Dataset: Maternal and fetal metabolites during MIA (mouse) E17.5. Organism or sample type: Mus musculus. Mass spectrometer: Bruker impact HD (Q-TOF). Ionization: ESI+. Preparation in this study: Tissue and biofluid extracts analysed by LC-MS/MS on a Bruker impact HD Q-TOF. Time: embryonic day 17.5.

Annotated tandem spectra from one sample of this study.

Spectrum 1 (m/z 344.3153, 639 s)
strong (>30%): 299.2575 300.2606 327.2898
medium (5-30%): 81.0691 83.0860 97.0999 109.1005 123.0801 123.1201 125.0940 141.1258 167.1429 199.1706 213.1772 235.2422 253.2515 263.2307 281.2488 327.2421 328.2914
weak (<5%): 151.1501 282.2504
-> Fragment formulas: 327.2898 C20H39O3+, 299.2575 C18H35O3+. C20H42NO3+; most likely C20H38O3 as [M+NH4]+. No structure assigned. Estimated probability 0.94.
Chance of each structure for C20H38O3 [M+NH4]+: ethyl 10-oxooctadecanoate, CCCCCCCCC(=O)CCCCCCCCC(=O)OCC: 0.15 | none of these: 0.85

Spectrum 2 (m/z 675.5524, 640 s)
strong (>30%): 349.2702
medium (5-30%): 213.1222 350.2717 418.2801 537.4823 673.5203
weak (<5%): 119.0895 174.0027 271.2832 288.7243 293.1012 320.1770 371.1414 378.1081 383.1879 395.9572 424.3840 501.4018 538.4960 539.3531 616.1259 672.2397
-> C40H76NaO6+; most likely C20H38O3 as [2M+Na]+. No structure assigned. Likely class: Fatty Acyls. Another ion of the same compound would help confirm this. Estimated probability 0.91.

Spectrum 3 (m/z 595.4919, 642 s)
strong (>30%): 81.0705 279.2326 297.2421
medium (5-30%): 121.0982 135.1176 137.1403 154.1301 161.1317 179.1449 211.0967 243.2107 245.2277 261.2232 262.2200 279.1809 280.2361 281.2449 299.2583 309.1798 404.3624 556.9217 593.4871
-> Ion formula C36H67O6+; adduct and structure open. Estimated probability 0.94.

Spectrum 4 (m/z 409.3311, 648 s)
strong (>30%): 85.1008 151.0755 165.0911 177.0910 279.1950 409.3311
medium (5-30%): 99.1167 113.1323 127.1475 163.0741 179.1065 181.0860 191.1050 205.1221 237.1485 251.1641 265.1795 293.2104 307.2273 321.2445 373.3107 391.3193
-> Tentative composition C25H45O4+. Another ion of the same compound would help confirm this. Estimated probability 0.88.

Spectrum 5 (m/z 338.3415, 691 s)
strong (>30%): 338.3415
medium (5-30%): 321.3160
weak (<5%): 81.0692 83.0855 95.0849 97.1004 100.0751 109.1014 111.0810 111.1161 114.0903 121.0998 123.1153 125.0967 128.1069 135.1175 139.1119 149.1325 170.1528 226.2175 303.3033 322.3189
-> Peaks explained: 321.3160 C22H41O+, 303.3033 C22H39+, 111.1161 C8H15+, 83.0855 C6H11+. C22H44NO+; most likely C22H43NO as [M+H]+. No structure assigned. Likely class: Fatty Acyls. Estimated probability 0.98.
